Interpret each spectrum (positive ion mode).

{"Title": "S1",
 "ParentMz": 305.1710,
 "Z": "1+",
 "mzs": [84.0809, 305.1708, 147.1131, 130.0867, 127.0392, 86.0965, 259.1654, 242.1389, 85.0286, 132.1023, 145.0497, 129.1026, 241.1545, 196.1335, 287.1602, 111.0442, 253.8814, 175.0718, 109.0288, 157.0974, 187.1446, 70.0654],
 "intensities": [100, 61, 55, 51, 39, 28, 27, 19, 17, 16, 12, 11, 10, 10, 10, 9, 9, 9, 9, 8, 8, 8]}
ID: Ion C13H25N2O6+, likely [M+H]+ of C13H24N2O6; structure open. It comes off at 38 s.
Peak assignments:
305.1708 = C13H25N2O6+ (precursor)
287.1602 = C13H23N2O5+ (H2O lost)
259.1654 = C12H23N2O4+ (CH2O2 lost)
242.1389 = C12H20NO4+ (CH5NO2 lost)
241.1545 = C12H21N2O3+ (CH2O2 + H2O lost)
196.1335 = C11H18NO2+
187.1446 = C9H19N2O2+
175.0718 = C6H11N2O4+
157.0974 = C7H13N2O2+
147.1131 = C6H15N2O2+
145.0497 = C6H9O4+
132.1023 = C6H14NO2+
130.0867 = C6H12NO2+
129.1026 = C6H13N2O+
127.0392 = C6H7O3+
111.0442 = C6H7O2+
109.0288 = C6H5O2+
86.0965 = C5H12N+
85.0286 = C4H5O2+
84.0809 = C5H10N+
70.0654 = C4H8N+

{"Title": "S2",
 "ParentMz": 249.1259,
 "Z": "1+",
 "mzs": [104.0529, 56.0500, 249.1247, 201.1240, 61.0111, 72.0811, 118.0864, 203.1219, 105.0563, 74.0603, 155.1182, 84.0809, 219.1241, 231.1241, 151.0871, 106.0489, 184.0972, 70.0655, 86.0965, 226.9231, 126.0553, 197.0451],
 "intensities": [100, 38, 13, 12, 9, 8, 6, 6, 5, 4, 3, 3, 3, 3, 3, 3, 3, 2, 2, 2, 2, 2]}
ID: Neutral formula C10H20N2O3S ([M+H]+); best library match met-val, SMILES CSCCC(N)C(=O)NC(C(=O)O)C(C)C. Class: Carboxylic acids and derivatives. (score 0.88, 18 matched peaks). It comes off at 37 s.
Peak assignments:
249.1247 = C10H21N2O3S+ (precursor)
203.1219 = C9H19N2OS+ (CH2O2 lost)
201.1240 = C9H17N2O3+ (CH4S lost)
184.0972 = C9H14NO3+ (CH7NS lost)
155.1182 = C8H15N2O+ (C2H6O2S lost)
118.0864 = C5H12NO2+ (piece *NC(C(=O)O)C(C)C)
104.0529 = C4H10NS+ (piece *C(N)CCSC)
86.0965 = C5H12N+
84.0809 = C5H10N+
74.0603 = C3H8NO+
72.0811 = C4H10N+ valine immonium
70.0655 = C4H8N+
61.0111 = C2H5S+
56.0500 = C3H6N+

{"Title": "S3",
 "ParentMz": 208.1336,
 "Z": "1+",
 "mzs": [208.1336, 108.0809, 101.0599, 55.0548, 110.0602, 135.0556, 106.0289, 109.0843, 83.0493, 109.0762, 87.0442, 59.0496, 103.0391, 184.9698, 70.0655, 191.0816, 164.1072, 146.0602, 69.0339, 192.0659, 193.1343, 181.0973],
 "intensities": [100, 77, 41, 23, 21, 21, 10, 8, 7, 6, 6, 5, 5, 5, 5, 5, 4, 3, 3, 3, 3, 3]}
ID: Composition C12H18NO2+; not identified further. It comes off at 34 s.
Peak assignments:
208.1336 = C12H18NO2+ (precursor)
164.1072 = C10H14NO+ (C2H4O lost)
146.0602 = C9H8NO+ (C3H10O lost)
110.0602 = C6H8NO+ (C6H10O lost)
108.0809 = C7H10N+
106.0289 = C6H4NO+
101.0599 = C5H9O2+
87.0442 = C4H7O2+
83.0493 = C5H7O+
70.0655 = C4H8N+
59.0496 = C3H7O+
55.0548 = C4H7+

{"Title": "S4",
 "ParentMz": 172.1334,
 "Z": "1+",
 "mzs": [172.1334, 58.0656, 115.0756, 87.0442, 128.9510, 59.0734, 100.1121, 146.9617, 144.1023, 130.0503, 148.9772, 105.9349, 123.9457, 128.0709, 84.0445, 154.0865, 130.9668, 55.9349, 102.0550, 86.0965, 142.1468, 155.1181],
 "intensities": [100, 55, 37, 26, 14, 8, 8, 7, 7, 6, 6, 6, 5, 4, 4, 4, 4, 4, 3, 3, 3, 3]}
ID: Composition C9H18NO2+; not identified further. It comes off at 26 s.
Peak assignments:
172.1334 = C9H18NO2+ (precursor)
144.1023 = C7H14NO2+ (C2H4 lost)
128.0709 = C6H10NO2+ (C3H8 lost)
115.0756 = C6H11O2+ (C3H7N lost)
102.0550 = C4H8NO2+ (C5H10 lost)
100.1121 = C6H14N+ (C3H4O2 lost)
87.0442 = C4H7O2+ (C5H11N lost)
86.0965 = C5H12N+ (C4H6O2 lost)
84.0445 = C4H6NO+ (C5H12O lost)
58.0656 = C3H8N+

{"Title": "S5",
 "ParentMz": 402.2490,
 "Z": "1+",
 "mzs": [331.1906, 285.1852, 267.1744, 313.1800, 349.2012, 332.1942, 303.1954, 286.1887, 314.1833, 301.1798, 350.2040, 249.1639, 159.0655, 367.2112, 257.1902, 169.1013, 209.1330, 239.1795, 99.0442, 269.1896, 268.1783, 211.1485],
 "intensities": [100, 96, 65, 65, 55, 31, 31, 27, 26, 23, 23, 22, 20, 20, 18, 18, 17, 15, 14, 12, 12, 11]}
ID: Ion C20H36NO7+, likely [M+NH4]+ of C20H32O7; structure open. It comes off at 40 s.
Peak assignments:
367.2112 = C20H31O6+ (H2O + NH3 lost)
349.2012 = C20H29O5+ (2 H2O + NH3 lost)
331.1906 = C20H27O4+ (H9NO3 lost)
313.1800 = C20H25O3+ (H11NO4 lost)
303.1954 = C19H27O3+ (CH9NO4 lost)
301.1798 = C19H25O3+
285.1852 = C19H25O2+
269.1896 = C19H25O+
267.1744 = C19H23O+
257.1902 = C18H25O+
239.1795 = C18H23+
211.1485 = C16H19+
209.1330 = C16H17+
169.1013 = C13H13+
159.0655 = C7H11O4+
99.0442 = C5H7O2+
Candidates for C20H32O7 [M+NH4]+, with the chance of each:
CC1(C(=O)O)CCCC2(C)C1C(O)C(O)C13CC(CO)C(O)(C1)C(O)CC23 15%
something else 85%

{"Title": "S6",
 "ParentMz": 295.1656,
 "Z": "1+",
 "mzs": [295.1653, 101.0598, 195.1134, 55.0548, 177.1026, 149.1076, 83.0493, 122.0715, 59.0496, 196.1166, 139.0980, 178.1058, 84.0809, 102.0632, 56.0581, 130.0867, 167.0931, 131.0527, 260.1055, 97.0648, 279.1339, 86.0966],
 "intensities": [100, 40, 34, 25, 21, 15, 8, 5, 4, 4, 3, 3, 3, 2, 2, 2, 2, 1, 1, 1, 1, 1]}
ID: Composition C15H23N2O4+; not identified further. It comes off at 43 s.
Peak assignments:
295.1653 = C15H23N2O4+ (precursor)
195.1134 = C10H15N2O2+
177.1026 = C10H13N2O+
149.1076 = C9H13N2+
130.0867 = C6H12NO2+
101.0598 = C5H9O2+
84.0809 = C5H10N+
83.0493 = C5H7O+
59.0496 = C3H7O+
55.0548 = C4H7+

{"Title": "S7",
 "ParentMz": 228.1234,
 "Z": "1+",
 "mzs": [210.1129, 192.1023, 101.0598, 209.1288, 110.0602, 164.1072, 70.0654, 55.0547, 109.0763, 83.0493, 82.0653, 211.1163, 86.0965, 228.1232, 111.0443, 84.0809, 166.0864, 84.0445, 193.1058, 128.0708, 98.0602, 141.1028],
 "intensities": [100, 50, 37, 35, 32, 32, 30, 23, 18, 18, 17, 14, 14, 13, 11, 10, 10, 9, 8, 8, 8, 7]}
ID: Composition C11H18NO4+; not identified further. It comes off at 31 s.
Peak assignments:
228.1232 = C11H18NO4+ (precursor)
210.1129 = C11H16NO3+ (H2O lost)
192.1023 = C11H14NO2+ (2 H2O lost)
166.0864 = C9H12NO2+ (C2H6O2 lost)
164.1072 = C10H14NO+ (CH2O2 + H2O lost)
128.0708 = C6H10NO2+
111.0443 = C6H7O2+
110.0602 = C6H8NO+
101.0598 = C5H9O2+
98.0602 = C5H8NO+
86.0965 = C5H12N+
84.0809 = C5H10N+
84.0445 = C4H6NO+
83.0493 = C5H7O+
82.0653 = C5H8N+
70.0654 = C4H8N+
55.0547 = C4H7+

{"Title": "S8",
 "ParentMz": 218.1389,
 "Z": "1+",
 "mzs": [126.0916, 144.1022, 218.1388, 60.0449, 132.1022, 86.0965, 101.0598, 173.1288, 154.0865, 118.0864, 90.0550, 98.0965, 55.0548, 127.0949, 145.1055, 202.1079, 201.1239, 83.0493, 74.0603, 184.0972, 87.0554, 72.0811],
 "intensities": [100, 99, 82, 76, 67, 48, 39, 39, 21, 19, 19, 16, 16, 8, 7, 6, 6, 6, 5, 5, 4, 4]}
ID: Composition C10H20NO4+; not identified further. Class: Carboxylic acids and derivatives. It comes off at 33 s.
Peak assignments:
218.1388 = C10H20NO4+ (precursor)
202.1079 = C9H16NO4+ (CH4 lost)
184.0972 = C9H14NO3+ (CH6O lost)
154.0865 = C8H12NO2+ (C2H8O2 lost)
144.1022 = C7H14NO2+ (C3H6O2 lost)
132.1022 = C6H14NO2+ (C4H6O2 lost)
126.0916 = C7H12NO+ (C3H8O3 lost)
118.0864 = C5H12NO2+
101.0598 = C5H9O2+
98.0965 = C6H12N+
90.0550 = C3H8NO2+
86.0965 = C5H12N+
83.0493 = C5H7O+
74.0603 = C3H8NO+
60.0449 = C2H6NO+
55.0548 = C4H7+

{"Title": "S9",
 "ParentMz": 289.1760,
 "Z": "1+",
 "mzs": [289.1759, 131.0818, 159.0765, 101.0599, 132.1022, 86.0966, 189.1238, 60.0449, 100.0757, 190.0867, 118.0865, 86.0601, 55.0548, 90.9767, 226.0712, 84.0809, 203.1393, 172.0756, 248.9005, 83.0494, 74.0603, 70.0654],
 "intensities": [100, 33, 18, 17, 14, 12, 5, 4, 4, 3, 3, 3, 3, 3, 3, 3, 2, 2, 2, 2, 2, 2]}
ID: Composition C13H25N2O5+; not identified further. Class: Carboxylic acids and derivatives. It comes off at 46 s.
Peak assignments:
289.1759 = C13H25N2O5+ (precursor)
203.1393 = C9H19N2O3+ (C4H6O2 lost)
190.0867 = C11H12NO2+ (C2H13NO3 lost)
189.1238 = C8H17N2O3+
172.0756 = C11H10NO+
159.0765 = C6H11N2O3+
132.1022 = C6H14NO2+
131.0818 = C5H11N2O2+
118.0865 = C5H12NO2+
101.0599 = C5H9O2+
100.0757 = C5H10NO+
86.0966 = C5H12N+
86.0601 = C4H8NO+
84.0809 = C5H10N+
83.0494 = C5H7O+
74.0603 = C3H8NO+
70.0654 = C4H8N+
60.0449 = C2H6NO+
55.0548 = C4H7+

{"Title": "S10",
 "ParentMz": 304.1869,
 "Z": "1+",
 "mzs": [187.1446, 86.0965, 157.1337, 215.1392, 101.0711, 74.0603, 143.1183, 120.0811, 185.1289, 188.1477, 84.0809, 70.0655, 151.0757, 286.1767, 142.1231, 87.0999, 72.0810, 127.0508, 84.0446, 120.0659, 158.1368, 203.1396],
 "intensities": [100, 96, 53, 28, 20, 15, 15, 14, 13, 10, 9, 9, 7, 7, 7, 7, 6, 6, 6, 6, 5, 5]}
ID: Ion C13H26N3O5+, likely [M+H]+ of C13H25N3O5; structure open. Class: Polypeptides. It comes off at 34 s.
Peak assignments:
286.1767 = C13H24N3O4+ (H2O lost)
215.1392 = C10H19N2O3+ (C3H7NO2 lost)
203.1396 = C9H19N2O3+
187.1446 = C9H19N2O2+
185.1289 = C9H17N2O2+
157.1337 = C8H17N2O+
151.0757 = C9H11O2+
143.1183 = C7H15N2O+
142.1231 = C8H16NO+
127.0508 = C5H7N2O2+
120.0811 = C8H10N+
120.0659 = C4H10NO3+
101.0711 = C4H9N2O+
86.0965 = C5H12N+
84.0809 = C5H10N+
84.0446 = C4H6NO+
74.0603 = C3H8NO+
72.0810 = C4H10N+
70.0655 = C4H8N+
Candidates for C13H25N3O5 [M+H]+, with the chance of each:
Leu-Ala-Thr, CC(C)CC(N)C(=O)NC(C)C(=O)NC(C(=O)O)C(C)O 11%
something else 89%

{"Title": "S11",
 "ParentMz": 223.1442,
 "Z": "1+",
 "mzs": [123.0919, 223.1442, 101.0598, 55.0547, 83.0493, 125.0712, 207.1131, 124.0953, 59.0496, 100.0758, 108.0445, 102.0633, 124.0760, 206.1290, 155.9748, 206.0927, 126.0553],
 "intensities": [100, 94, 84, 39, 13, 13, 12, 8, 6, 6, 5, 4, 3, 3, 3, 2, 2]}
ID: Composition C12H19N2O2+; not identified further. It comes off at 25 s.
Peak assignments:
223.1442 = C12H19N2O2+ (precursor)
207.1131 = C11H15N2O2+ (CH4 lost)
125.0712 = C6H9N2O+ (C6H10O lost)
123.0919 = C7H11N2+
108.0445 = C6H6NO+
101.0598 = C5H9O2+
100.0758 = C5H10NO+
83.0493 = C5H7O+
59.0496 = C3H7O+
55.0547 = C4H7+

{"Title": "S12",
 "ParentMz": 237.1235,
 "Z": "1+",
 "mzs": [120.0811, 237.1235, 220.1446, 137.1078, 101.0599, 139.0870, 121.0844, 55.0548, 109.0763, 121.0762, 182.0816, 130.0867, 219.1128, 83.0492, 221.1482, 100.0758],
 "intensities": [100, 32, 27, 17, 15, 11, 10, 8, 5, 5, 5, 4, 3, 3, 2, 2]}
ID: Ion C12H17N2O3+, likely [M+H]+ of C12H16N2O3; structure open. It comes off at 36 s.
Peak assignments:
237.1235 = C12H17N2O3+ (precursor)
182.0816 = C9H12NO3+ (C3H5N lost)
139.0870 = C7H11N2O+ (C5H6O2 lost)
137.1078 = C8H13N2+
121.0762 = C7H9N2+
120.0811 = C8H10N+
109.0763 = C6H9N2+
101.0599 = C5H9O2+
55.0548 = C4H7+

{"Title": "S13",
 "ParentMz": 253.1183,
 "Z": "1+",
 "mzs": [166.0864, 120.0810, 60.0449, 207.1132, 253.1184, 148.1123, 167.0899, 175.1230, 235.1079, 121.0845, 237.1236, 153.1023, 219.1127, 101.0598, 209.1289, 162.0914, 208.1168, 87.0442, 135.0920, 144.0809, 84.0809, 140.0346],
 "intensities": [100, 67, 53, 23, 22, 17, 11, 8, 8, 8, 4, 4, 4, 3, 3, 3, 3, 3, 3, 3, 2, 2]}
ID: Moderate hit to Ser-phe, c1cccc(CC(NC(=O)C(N)CO)C(=O)O)c1; C12H16N2O4 as [M+H]+. The formula is firmer than the structure. (Carboxylic acids and derivatives). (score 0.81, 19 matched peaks). It comes off at 48 s.
Peak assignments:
253.1184 = C12H17N2O4+ (precursor)
235.1079 = C12H15N2O3+ (H2O lost)
207.1132 = C11H15N2O2+ (CH2O2 lost)
166.0864 = C9H12NO2+ (C3H5NO2 lost)
162.0914 = C10H12NO+ (C2H5NO3 lost)
144.0809 = C10H10N+
120.0810 = C8H10N+
84.0809 = C5H10N+
60.0449 = C2H6NO+

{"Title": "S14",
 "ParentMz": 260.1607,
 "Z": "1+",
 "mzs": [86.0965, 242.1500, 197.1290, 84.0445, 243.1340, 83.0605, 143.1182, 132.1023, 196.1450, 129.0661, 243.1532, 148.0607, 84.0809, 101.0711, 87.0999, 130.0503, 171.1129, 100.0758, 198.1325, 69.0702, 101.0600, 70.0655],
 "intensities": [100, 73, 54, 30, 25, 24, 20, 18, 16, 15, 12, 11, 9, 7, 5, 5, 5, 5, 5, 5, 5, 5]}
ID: Ion C11H22N3O4+, likely [M+H]+ of C11H21N3O4; structure open. Class: Carboxylic acids and derivatives. It comes off at 32 s.
Peak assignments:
243.1340 = C11H19N2O4+ (NH3 lost)
242.1500 = C11H20N3O3+ (H2O lost)
197.1290 = C10H17N2O2+ (CH5NO2 lost)
196.1450 = C10H18N3O+ (CH2O2 + H2O lost)
171.1129 = C8H15N2O2+ (C3H7NO2 lost)
148.0607 = C5H10NO4+
143.1182 = C7H15N2O+
132.1023 = C6H14NO2+
130.0503 = C5H8NO3+
129.0661 = C5H9N2O2+
101.0711 = C4H9N2O+
101.0600 = C5H9O2+
100.0758 = C5H10NO+
86.0965 = C5H12N+
84.0809 = C5H10N+
84.0445 = C4H6NO+
83.0605 = C4H7N2+
70.0655 = C4H8N+
69.0702 = C5H9+
Candidates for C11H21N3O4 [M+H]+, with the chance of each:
Gln-Ile, CCC(C)C(NC(=O)C(N)CCC(N)=O)C(=O)O 10%
Gln-Leu, CC(C)CC(NC(=O)C(N)CCC(N)=O)C(=O)O 6%
something else 84%

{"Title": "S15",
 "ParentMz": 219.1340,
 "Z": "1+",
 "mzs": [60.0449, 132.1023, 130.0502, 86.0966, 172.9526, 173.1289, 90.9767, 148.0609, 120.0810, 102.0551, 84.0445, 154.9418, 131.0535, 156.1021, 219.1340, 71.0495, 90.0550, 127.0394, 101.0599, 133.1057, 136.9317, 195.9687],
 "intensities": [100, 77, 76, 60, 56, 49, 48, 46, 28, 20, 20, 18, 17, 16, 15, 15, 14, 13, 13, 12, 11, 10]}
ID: Ion C9H19N2O4+, likely [M+H]+ of C9H18N2O4; structure open. Class: Carboxylic acids and derivatives. It comes off at 45 s.
Peak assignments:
219.1340 = C9H19N2O4+ (precursor)
173.1289 = C8H17N2O2+ (CH2O2 lost)
156.1021 = C8H14NO2+ (CH5NO2 lost)
148.0609 = C5H10NO4+ (C4H9N lost)
132.1023 = C6H14NO2+ (C3H5NO2 lost)
130.0502 = C5H8NO3+ (C4H11NO lost)
127.0394 = C6H7O3+ (C3H12N2O lost)
120.0810 = C8H10N+ (CH9NO4 lost)
102.0551 = C4H8NO2+
101.0599 = C5H9O2+
90.0550 = C3H8NO2+
86.0966 = C5H12N+
84.0445 = C4H6NO+
71.0495 = C4H7O+
60.0449 = C2H6NO+
Candidates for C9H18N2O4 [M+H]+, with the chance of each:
Ser-Ile, CCC(C)C(NC(=O)C(N)CO)C(=O)O 5%
Serylleucine, CC(C)CC(NC(=O)C(N)CO)C(=O)O 5%
something else 90%

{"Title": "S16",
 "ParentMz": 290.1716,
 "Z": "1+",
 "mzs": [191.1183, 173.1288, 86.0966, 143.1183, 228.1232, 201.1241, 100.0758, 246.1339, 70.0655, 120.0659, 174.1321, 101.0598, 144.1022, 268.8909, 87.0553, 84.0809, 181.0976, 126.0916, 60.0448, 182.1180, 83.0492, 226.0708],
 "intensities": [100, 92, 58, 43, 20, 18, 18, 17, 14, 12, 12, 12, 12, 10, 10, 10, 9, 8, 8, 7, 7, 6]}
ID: Ion C12H24N3O5+, likely [M+H]+ of C12H23N3O5; structure open. It comes off at 34 s.
Peak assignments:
246.1339 = C11H20NO5+ (CH4N2 lost)
228.1232 = C11H18NO4+ (CH6N2O lost)
201.1241 = C9H17N2O3+ (C3H7NO2 lost)
191.1183 = C11H15N2O+ (CH9NO4 lost)
182.1180 = C10H16NO2+
181.0976 = C9H13N2O2+
173.1288 = C8H17N2O2+
144.1022 = C7H14NO2+
143.1183 = C7H15N2O+
126.0916 = C7H12NO+
120.0659 = C4H10NO3+
101.0598 = C5H9O2+
100.0758 = C5H10NO+
87.0553 = C3H7N2O+
86.0966 = C5H12N+
84.0809 = C5H10N+
83.0492 = C5H7O+
70.0655 = C4H8N+
60.0448 = C2H6NO+

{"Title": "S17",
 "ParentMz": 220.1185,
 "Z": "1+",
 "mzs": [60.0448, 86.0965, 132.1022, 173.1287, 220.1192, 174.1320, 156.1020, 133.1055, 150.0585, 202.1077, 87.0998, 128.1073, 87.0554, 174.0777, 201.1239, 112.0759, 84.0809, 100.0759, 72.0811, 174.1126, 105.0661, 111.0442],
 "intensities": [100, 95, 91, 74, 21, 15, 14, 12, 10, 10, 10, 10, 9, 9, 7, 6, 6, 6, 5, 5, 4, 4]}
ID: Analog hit: Ser-Ile | CCC(C)C(NC(=O)C(N)CO)C(=O)O | [M+H]+ | delta +0.9840 | +O -HN. That gives C9H17NO5 ([M+H]+). Reads as NH replaced by O (such as amide to acid). The link is tentative. It comes off at 29 s.
Peak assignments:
220.1192 = C9H18NO5+ (precursor)
202.1077 = C9H16NO4+ (H2O lost)
174.1126 = C8H16NO3+ (CH2O2 lost)
156.1020 = C8H14NO2+ (CH2O2 + H2O lost)
132.1022 = C6H14NO2+ (C3H4O3 lost)
128.1073 = C7H14NO+ (C2H4O4 lost)
100.0759 = C5H10NO+
86.0965 = C5H12N+
84.0809 = C5H10N+
72.0811 = C4H10N+
60.0448 = C2H6NO+

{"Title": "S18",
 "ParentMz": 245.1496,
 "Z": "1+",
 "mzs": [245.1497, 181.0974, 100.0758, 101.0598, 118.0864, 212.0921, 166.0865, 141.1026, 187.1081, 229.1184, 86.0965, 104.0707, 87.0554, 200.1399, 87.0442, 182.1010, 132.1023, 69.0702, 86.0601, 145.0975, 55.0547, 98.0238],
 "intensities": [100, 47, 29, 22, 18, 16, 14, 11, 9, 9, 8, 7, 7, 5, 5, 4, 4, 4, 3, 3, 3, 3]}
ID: Composition C11H21N2O4+; not identified further. Class: Carboxylic acids and derivatives. It comes off at 31 s.
Peak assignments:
245.1497 = C11H21N2O4+ (precursor)
229.1184 = C10H17N2O4+ (CH4 lost)
187.1081 = C8H15N2O3+ (C3H6O lost)
181.0974 = C9H13N2O2+ (C2H8O2 lost)
166.0865 = C9H12NO2+ (C2H9NO2 lost)
145.0975 = C6H13N2O2+
141.1026 = C7H13N2O+
132.1023 = C6H14NO2+
118.0864 = C5H12NO2+
104.0707 = C4H10NO2+
101.0598 = C5H9O2+
100.0758 = C5H10NO+
98.0238 = C4H4NO2+
87.0554 = C3H7N2O+
87.0442 = C4H7O2+
86.0965 = C5H12N+
86.0601 = C4H8NO+
69.0702 = C5H9+
55.0547 = C4H7+

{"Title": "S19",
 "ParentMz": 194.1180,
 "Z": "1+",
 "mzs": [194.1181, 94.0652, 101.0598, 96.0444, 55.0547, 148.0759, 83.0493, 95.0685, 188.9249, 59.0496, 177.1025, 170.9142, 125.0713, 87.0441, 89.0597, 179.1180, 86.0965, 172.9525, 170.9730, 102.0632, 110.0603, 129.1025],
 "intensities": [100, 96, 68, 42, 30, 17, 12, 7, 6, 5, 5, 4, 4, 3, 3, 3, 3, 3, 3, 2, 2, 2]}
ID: Composition C11H16NO2+; not identified further. It comes off at 25 s.
Peak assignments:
194.1181 = C11H16NO2+ (precursor)
148.0759 = C9H10NO+ (C2H6O lost)
101.0598 = C5H9O2+ (C6H7N lost)
96.0444 = C5H6NO+ (C6H10O lost)
94.0652 = C6H8N+
83.0493 = C5H7O+
59.0496 = C3H7O+
55.0547 = C4H7+
Candidates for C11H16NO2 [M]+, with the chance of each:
5-(4-methylpyridin-1-ium-1-yl)pentanoic acid, Cc1cc[n+](CCCCC(=O)O)cc1 7%
5-(2-methylpyridin-1-ium-1-yl)pentanoic acid, Cc1cccc[n+]1CCCCC(=O)O 7%
something else 86%

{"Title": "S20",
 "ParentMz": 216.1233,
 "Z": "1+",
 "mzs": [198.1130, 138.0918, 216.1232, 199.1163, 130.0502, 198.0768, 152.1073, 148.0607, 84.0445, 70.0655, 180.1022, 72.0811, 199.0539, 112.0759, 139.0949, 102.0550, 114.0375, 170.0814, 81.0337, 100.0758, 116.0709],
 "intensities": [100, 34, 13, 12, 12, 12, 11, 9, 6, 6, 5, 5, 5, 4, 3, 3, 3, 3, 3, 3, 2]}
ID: Ion C10H18NO4+, likely [M+H]+ of C10H17NO4; structure open. It comes off at 43 s.
Peak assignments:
216.1232 = C10H18NO4+ (precursor)
198.1130 = C10H16NO3+ (H2O lost)
180.1022 = C10H14NO2+ (2 H2O lost)
152.1073 = C9H14NO+ (CH2O2 + H2O lost)
148.0607 = C5H10NO4+ (C5H8 lost)
138.0918 = C8H12NO+ (C2H6O3 lost)
130.0502 = C5H8NO3+ (C5H10O lost)
112.0759 = C6H10NO+
84.0445 = C4H6NO+
72.0811 = C4H10N+
70.0655 = C4H8N+
Candidates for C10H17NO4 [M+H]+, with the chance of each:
2-(cyclopentylamino)pentanedioic acid, O=C(O)CCC(NC1CCCC1)C(=O)O 20%
something else 80%

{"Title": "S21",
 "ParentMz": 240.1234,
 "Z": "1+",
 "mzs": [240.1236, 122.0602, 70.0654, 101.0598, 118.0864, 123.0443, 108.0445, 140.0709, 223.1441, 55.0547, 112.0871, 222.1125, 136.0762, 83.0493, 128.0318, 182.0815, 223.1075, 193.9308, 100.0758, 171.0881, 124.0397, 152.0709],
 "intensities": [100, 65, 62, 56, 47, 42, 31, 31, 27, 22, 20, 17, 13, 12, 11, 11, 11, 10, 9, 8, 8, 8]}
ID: Composition C12H18NO4+; not identified further. It comes off at 29 s.
Peak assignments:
240.1236 = C12H18NO4+ (precursor)
222.1125 = C12H16NO3+ (H2O lost)
182.0815 = C9H12NO3+ (C3H6O lost)
152.0709 = C8H10NO2+ (C4H8O2 lost)
140.0709 = C7H10NO2+
136.0762 = C8H10NO+
124.0397 = C6H6NO2+
123.0443 = C7H7O2+
122.0602 = C7H8NO+
118.0864 = C5H12NO2+
108.0445 = C6H6NO+
101.0598 = C5H9O2+
100.0758 = C5H10NO+
83.0493 = C5H7O+
70.0654 = C4H8N+
55.0547 = C4H7+

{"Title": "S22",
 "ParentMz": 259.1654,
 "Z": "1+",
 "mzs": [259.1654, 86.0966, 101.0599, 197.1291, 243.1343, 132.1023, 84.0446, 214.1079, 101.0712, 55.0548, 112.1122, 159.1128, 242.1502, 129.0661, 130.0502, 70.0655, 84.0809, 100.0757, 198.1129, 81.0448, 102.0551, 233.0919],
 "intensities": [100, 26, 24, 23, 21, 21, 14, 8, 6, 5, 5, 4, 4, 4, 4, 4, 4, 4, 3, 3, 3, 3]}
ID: Composition C12H23N2O4+; not identified further. Class: Carboxylic acids and derivatives. It comes off at 42 s.
Peak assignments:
259.1654 = C12H23N2O4+ (precursor)
243.1343 = C11H19N2O4+ (CH4 lost)
214.1079 = C10H16NO4+ (C2H7N lost)
198.1129 = C10H16NO3+ (C2H7NO lost)
197.1291 = C10H17N2O2+ (C2H6O2 lost)
159.1128 = C7H15N2O2+
132.1023 = C6H14NO2+
130.0502 = C5H8NO3+
129.0661 = C5H9N2O2+
112.1122 = C7H14N+
102.0551 = C4H8NO2+
101.0712 = C4H9N2O+
101.0599 = C5H9O2+
100.0757 = C5H10NO+
86.0966 = C5H12N+
84.0809 = C5H10N+
84.0446 = C4H6NO+
81.0448 = C4H5N2+
70.0655 = C4H8N+
55.0548 = C4H7+

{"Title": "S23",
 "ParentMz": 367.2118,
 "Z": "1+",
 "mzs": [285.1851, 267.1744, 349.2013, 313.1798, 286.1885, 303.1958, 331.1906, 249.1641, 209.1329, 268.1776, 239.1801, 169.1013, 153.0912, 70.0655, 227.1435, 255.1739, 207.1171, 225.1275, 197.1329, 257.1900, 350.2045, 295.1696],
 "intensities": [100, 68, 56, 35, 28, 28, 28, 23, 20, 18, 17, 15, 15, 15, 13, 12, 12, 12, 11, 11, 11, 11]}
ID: Formula only (level 4): ion C20H31O6+; adduct uncertain. It comes off at 39 s.
Peak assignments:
349.2013 = C20H29O5+ (H2O lost)
331.1906 = C20H27O4+ (2 H2O lost)
313.1798 = C20H25O3+ (3 H2O lost)
303.1958 = C19H27O3+ (CH2O2 + H2O lost)
295.1696 = C20H23O2+ (H8O4 lost)
285.1851 = C19H25O2+ (CH6O4 lost)
267.1744 = C19H23O+
257.1900 = C18H25O+
255.1739 = C18H23O+
249.1641 = C19H21+
239.1801 = C18H23+
197.1329 = C15H17+
169.1013 = C13H13+
153.0912 = C9H13O2+

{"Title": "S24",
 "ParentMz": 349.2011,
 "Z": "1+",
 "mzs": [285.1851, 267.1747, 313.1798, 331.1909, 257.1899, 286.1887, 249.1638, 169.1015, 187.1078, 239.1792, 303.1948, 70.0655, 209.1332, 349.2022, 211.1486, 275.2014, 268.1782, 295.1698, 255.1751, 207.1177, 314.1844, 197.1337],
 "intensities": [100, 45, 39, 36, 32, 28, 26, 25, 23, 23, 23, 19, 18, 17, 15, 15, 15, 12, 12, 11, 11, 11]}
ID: Formula only (level 4): ion C20H29O5+; adduct uncertain. Possibly an in-source product of S23. It comes off at 39 s.
Peak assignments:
349.2022 = C20H29O5+ (precursor)
331.1909 = C20H27O4+ (H2O lost)
313.1798 = C20H25O3+ (2 H2O lost)
295.1698 = C20H23O2+ (3 H2O lost)
285.1851 = C19H25O2+ (CH2O2 + H2O lost)
275.2014 = C18H27O2+ (C2H2O3 lost)
267.1747 = C19H23O+ (CH6O4 lost)
257.1899 = C18H25O+ (C2H4O4 lost)
255.1751 = C18H23O+ (C2H6O4 lost)
249.1638 = C19H21+
239.1792 = C18H23+
211.1486 = C16H19+
197.1337 = C15H17+
169.1015 = C13H13+

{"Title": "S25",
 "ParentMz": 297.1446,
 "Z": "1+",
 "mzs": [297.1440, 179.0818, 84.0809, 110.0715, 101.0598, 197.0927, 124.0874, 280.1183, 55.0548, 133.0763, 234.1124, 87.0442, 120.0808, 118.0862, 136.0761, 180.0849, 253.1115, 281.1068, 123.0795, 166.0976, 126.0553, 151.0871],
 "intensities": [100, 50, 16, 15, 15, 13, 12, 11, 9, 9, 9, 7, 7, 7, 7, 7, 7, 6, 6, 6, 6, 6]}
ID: Ion C14H21N2O5+, likely [M+H]+ of C14H20N2O5; structure open. It comes off at 37 s.
Peak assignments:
297.1440 = C14H21N2O5+ (precursor)
280.1183 = C14H18NO5+ (NH3 lost)
234.1124 = C13H16NO3+ (CH5NO2 lost)
197.0927 = C9H13N2O3+
179.0818 = C9H11N2O2+
151.0871 = C8H11N2O+
136.0761 = C8H10NO+
133.0763 = C8H9N2+
126.0553 = C6H8NO2+
120.0808 = C8H10N+
118.0862 = C5H12NO2+
101.0598 = C5H9O2+
87.0442 = C4H7O2+
84.0809 = C5H10N+
55.0548 = C4H7+
Candidates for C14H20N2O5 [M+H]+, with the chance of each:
CC(C)(C)OC(=O)N1CCCCC1c1ocnc1C(=O)O 10%
something else 90%

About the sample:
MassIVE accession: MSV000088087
